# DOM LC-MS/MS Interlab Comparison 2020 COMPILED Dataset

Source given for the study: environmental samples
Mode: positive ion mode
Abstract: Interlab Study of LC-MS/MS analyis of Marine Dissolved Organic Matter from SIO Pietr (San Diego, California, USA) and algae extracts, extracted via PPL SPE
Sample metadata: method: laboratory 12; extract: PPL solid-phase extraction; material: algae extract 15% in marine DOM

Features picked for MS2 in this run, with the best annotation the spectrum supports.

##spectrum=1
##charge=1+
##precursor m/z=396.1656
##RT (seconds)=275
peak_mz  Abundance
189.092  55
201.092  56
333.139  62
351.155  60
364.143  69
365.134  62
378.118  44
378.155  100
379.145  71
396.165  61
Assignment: The ion is C19H26NO8+.
Peak assignments: 396.165 C19H26NO8+ (precursor); 378.155 C19H24NO7+; 201.092 C13H13O2+; 189.092 C12H13O2+

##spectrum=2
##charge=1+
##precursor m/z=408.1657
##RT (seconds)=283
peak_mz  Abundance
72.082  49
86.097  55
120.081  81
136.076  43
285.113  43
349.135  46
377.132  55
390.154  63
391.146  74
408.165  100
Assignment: The ion is C20H26NO8+.
Peak assignments: 408.165 C20H26NO8+ (precursor); 285.113 C17H17O4+; 136.076 C8H10NO+; 120.081 C8H10N+; 86.097 C5H12N+; 72.082 C4H10N+

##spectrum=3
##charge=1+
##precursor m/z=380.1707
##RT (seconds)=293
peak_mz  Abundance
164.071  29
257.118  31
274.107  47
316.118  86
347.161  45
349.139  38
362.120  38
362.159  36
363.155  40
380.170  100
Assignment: The ion is C19H26NO7+.
Peak assignments: 380.170 C19H26NO7+ (precursor); 316.118 C17H18NO5+; 274.107 C15H16NO4+; 257.118 C16H17O3+; 164.071 C9H10NO2+

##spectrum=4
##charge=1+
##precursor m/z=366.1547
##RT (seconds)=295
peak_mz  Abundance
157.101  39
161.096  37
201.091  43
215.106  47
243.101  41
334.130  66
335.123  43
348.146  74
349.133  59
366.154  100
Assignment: The ion is C18H24NO7+.
Peak assignments: 366.154 C18H24NO7+ (precursor); 348.146 C18H22NO6+; 334.130 C17H20NO6+; 201.091 C13H13O2+; 161.096 C11H13O+; 157.101 C12H13+

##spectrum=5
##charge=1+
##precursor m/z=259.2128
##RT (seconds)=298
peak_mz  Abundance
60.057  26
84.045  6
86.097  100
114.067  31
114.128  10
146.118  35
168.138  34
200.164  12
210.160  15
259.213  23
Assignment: Level 4: C12H26N4O2 | [M+H]+.
Peak assignments: 259.213 C12H27N4O2+ (precursor); 210.160 C11H20N3O+; 200.164 C11H22NO2+; 168.138 C10H18NO+; 146.118 C7H16NO2+; 114.128 C7H16N+; 114.067 C4H8N3O+; 86.097 C5H12N+; 84.045 C4H6NO+

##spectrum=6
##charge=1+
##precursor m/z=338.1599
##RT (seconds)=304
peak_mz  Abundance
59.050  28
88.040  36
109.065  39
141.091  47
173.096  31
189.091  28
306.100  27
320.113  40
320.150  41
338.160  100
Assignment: The ion is C17H24NO6+.
Peak assignments: 338.160 C17H24NO6+ (precursor); 320.150 C17H22NO5+; 189.091 C12H13O2+; 173.096 C12H13O+; 141.091 C8H13O2+; 109.065 C7H9O+; 88.040 C3H6NO2+; 59.050 C3H7O+

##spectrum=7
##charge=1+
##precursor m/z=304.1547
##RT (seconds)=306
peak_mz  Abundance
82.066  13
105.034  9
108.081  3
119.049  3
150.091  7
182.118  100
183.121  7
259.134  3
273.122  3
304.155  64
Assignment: C17H22NO4+; most likely C17H21NO4 as [M+H]+. No structure assigned.
Peak assignments: 304.155 C17H22NO4+ (precursor); 182.118 C10H16NO2+; 150.091 C9H12NO+; 105.034 C7H5O+; 82.066 C5H8N+

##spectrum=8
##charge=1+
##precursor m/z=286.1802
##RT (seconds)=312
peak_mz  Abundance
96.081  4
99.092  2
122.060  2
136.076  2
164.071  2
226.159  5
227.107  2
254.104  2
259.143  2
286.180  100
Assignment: The ion is C18H24NO2+.
Peak assignments: 286.180 C18H24NO2+ (precursor); 227.107 C15H15O2+; 226.159 C16H20N+; 164.071 C9H10NO2+; 136.076 C8H10NO+; 122.060 C7H8NO+; 96.081 C6H10N+

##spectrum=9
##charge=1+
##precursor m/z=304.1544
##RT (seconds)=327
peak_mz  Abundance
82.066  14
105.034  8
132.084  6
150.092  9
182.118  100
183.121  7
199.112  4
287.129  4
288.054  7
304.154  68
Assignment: The ion is C17H22NO4+.
Peak assignments: 304.154 C17H22NO4+ (precursor); 182.118 C10H16NO2+; 150.092 C9H12NO+; 105.034 C7H5O+; 82.066 C5H8N+

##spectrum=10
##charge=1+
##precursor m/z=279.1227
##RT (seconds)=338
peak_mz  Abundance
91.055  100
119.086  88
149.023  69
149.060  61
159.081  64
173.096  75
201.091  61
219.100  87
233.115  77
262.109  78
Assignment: C15H19O5+; most likely C15H18O5 as [M+H]+. No structure assigned.
Peak assignments: 201.091 C13H13O2+; 173.096 C12H13O+; 159.081 C11H11O+; 149.060 C9H9O2+; 149.023 C8H5O3+; 119.086 C9H11+; 91.055 C7H7+

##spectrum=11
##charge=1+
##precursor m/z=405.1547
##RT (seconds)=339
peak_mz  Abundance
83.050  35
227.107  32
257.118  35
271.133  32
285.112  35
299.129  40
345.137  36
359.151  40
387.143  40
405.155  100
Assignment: The ion is C21H25O8+.
Peak assignments: 405.155 C21H25O8+ (precursor); 359.151 C20H23O6+; 299.129 C18H19O4+; 285.112 C17H17O4+; 271.133 C17H19O3+; 257.118 C16H17O3+; 227.107 C15H15O2+; 83.050 C5H7O+

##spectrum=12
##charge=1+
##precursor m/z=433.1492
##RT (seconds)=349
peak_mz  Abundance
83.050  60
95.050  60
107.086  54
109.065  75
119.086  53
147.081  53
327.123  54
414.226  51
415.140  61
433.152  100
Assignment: The ion is C22H25O9+.
Peak assignments: 433.152 C22H25O9+ (precursor); 415.140 C22H23O8+; 327.123 C19H19O5+; 147.081 C10H11O+; 119.086 C9H11+; 109.065 C7H9O+; 107.086 C8H11+; 95.050 C6H7O+; 83.050 C5H7O+

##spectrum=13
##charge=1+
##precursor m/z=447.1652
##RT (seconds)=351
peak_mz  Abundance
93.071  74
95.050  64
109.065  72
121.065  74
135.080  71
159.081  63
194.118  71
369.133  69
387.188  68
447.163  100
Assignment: The ion is C23H27O9+.
Peak assignments: 447.163 C23H27O9+ (precursor); 369.133 C21H21O6+; 159.081 C11H11O+; 135.080 C9H11O+; 121.065 C8H9O+; 109.065 C7H9O+; 95.050 C6H7O+; 93.071 C7H9+

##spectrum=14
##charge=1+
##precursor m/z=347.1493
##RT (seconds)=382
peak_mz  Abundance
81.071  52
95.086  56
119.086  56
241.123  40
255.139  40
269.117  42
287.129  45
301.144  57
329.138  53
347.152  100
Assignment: The ion is C19H23O6+.
Peak assignments: 347.152 C19H23O6+ (precursor); 329.138 C19H21O5+; 301.144 C18H21O4+; 287.129 C17H19O4+; 269.117 C17H17O3+; 255.139 C17H19O2+; 241.123 C16H17O2+; 119.086 C9H11+; 95.086 C7H11+; 81.071 C6H9+

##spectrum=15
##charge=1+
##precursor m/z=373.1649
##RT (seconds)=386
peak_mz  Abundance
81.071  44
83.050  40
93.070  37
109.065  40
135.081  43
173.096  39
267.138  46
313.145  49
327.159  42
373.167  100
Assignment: The ion is C21H25O6+.
Peak assignments: 373.167 C21H25O6+ (precursor); 327.159 C20H23O4+; 313.145 C19H21O4+; 267.138 C18H19O2+; 173.096 C12H13O+; 135.081 C9H11O+; 109.065 C7H9O+; 93.070 C7H9+; 83.050 C5H7O+; 81.071 C6H9+

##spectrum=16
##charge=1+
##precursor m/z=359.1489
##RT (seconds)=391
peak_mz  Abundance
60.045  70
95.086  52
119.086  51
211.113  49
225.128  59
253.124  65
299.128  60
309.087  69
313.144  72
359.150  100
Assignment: The ion is C20H23O6+.
Peak assignments: 359.150 C20H23O6+ (precursor); 313.144 C19H21O4+; 299.128 C18H19O4+; 253.124 C17H17O2+; 225.128 C16H17O+; 211.113 C15H15O+; 119.086 C9H11+; 95.086 C7H11+

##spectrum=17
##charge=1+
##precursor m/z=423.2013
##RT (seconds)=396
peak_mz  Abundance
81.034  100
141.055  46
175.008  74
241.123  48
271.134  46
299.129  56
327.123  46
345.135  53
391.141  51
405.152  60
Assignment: C22H31O8+; most likely C22H30O8 as [M+H]+. No structure assigned.
Peak assignments: 345.135 C19H21O6+; 327.123 C19H19O5+; 271.134 C17H19O3+; 241.123 C16H17O2+; 141.055 C7H9O3+; 81.034 C5H5O+

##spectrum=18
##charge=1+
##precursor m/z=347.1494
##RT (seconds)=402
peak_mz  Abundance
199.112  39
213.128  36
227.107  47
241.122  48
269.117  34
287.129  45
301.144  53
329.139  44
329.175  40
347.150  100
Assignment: C19H23O6+; most likely C19H22O6 as [M+H]+. No structure assigned.
Peak assignments: 347.150 C19H23O6+ (precursor); 329.139 C19H21O5+; 301.144 C18H21O4+; 287.129 C17H19O4+; 269.117 C17H17O3+; 241.122 C16H17O2+; 227.107 C15H15O2+; 213.128 C15H17O+; 199.112 C14H15O+

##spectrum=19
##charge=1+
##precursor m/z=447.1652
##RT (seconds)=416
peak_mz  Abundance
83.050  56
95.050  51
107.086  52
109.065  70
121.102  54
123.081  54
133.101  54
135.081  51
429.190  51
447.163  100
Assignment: The ion is C23H27O9+.
Peak assignments: 447.163 C23H27O9+ (precursor); 135.081 C9H11O+; 109.065 C7H9O+; 107.086 C8H11+; 95.050 C6H7O+; 83.050 C5H7O+

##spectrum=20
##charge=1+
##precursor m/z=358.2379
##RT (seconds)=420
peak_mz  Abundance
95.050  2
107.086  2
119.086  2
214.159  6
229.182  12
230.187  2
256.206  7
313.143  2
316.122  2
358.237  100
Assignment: The ion is C22H32NO3+.
Peak assignments: 358.237 C22H32NO3+ (precursor); 256.206 C18H26N+; 229.182 C16H23N+•; 214.159 C15H20N+; 119.086 C9H11+; 107.086 C8H11+; 95.050 C6H7O+

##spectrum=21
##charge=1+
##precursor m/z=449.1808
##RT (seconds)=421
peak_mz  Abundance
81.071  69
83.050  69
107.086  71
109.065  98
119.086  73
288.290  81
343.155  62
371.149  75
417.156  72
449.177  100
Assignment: C23H29O9+; most likely C23H28O9 as [M+H]+. No structure assigned.
Peak assignments: 449.177 C23H29O9+ (precursor); 417.156 C22H25O8+; 371.149 C21H23O6+; 343.155 C20H23O5+; 119.086 C9H11+; 109.065 C7H9O+; 107.086 C8H11+; 83.050 C5H7O+; 81.071 C6H9+

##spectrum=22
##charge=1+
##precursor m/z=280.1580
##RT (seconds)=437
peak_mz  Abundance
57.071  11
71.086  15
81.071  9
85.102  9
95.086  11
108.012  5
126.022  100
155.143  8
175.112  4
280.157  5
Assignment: C12H26NO4S+; most likely C12H25NO4S as [M+H]+. No structure assigned.
Peak assignments: 280.157 C12H26NO4S+ (precursor); 175.112 C12H15O+; 155.143 C10H19O+; 126.022 C2H8NO3S+; 108.012 C2H6NO2S+; 95.086 C7H11+; 85.102 C6H13+; 81.071 C6H9+; 71.086 C5H11+; 57.071 C4H9+

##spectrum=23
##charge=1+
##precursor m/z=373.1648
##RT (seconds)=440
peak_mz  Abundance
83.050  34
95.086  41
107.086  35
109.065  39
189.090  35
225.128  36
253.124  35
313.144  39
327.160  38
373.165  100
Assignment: The ion is C21H25O6+.
Peak assignments: 373.165 C21H25O6+ (precursor); 327.160 C20H23O4+; 313.144 C19H21O4+; 225.128 C16H17O+; 109.065 C7H9O+; 107.086 C8H11+; 95.086 C7H11+; 83.050 C5H7O+

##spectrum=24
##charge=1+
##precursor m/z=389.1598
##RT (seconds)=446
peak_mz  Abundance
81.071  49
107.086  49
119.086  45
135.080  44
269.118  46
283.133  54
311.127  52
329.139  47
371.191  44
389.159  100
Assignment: The ion is C21H25O7+.
Peak assignments: 389.159 C21H25O7+ (precursor); 329.139 C19H21O5+; 283.133 C18H19O3+; 269.118 C17H17O3+; 135.080 C9H11O+; 119.086 C9H11+; 107.086 C8H11+; 81.071 C6H9+

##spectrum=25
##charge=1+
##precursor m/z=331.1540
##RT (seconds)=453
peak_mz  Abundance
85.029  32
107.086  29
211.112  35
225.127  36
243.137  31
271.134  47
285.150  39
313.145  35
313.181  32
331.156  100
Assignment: The ion is C19H23O5+.
Peak assignments: 331.156 C19H23O5+ (precursor); 313.145 C19H21O4+; 285.150 C18H21O3+; 271.134 C17H19O3+; 225.127 C16H17O+; 211.112 C15H15O+; 107.086 C8H11+; 85.029 C4H5O2+

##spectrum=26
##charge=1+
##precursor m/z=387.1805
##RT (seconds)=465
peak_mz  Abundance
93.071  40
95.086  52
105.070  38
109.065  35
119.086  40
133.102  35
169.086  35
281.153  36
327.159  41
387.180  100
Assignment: The ion is C22H27O6+.
Peak assignments: 387.180 C22H27O6+ (precursor); 169.086 C9H13O3+; 119.086 C9H11+; 109.065 C7H9O+; 105.070 C8H9+; 95.086 C7H11+; 93.071 C7H9+

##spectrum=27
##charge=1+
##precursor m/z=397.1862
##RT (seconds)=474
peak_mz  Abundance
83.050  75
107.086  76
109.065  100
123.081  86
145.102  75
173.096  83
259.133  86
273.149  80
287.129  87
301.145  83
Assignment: C20H29O8+; most likely C20H28O8 as [M+H]+. No structure assigned.
Peak assignments: 301.145 C18H21O4+; 287.129 C17H19O4+; 273.149 C17H21O3+; 259.133 C16H19O3+; 173.096 C12H13O+; 145.102 C11H13+; 109.065 C7H9O+; 107.086 C8H11+; 83.050 C5H7O+

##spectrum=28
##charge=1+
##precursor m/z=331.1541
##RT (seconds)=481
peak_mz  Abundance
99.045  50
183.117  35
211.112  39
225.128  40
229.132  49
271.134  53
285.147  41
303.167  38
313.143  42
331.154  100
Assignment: The ion is C19H23O5+.
Peak assignments: 331.154 C19H23O5+ (precursor); 271.134 C17H19O3+; 225.128 C16H17O+; 211.112 C15H15O+; 183.117 C14H15+; 99.045 C5H7O2+

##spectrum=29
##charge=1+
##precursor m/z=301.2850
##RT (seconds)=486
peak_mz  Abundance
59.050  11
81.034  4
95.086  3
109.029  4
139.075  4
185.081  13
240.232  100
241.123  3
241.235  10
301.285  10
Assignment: C17H37N2O2+; most likely C17H36N2O2 as [M+H]+. No structure assigned.
Peak assignments: 301.285 C17H37N2O2+ (precursor); 240.232 C15H30NO+; 81.034 C5H5O+; 59.050 C3H7O+
Chance of each structure for C17H36N2O2 [M+H]+: lauramidopropyl dimethylamine oxide, CCCCCCCCCCCC(=O)NCCC[N+](C)(C)[O-] (26%); other (74%)

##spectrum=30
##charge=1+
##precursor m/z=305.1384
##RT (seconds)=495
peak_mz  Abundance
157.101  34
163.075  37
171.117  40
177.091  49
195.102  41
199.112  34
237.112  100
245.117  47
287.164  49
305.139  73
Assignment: The ion is C17H21O5+.
Peak assignments: 305.139 C17H21O5+ (precursor); 237.112 C13H17O4+; 199.112 C14H15O+; 195.102 C11H15O3+; 177.091 C11H13O2+; 171.117 C13H15+; 163.075 C10H11O2+; 157.101 C12H13+
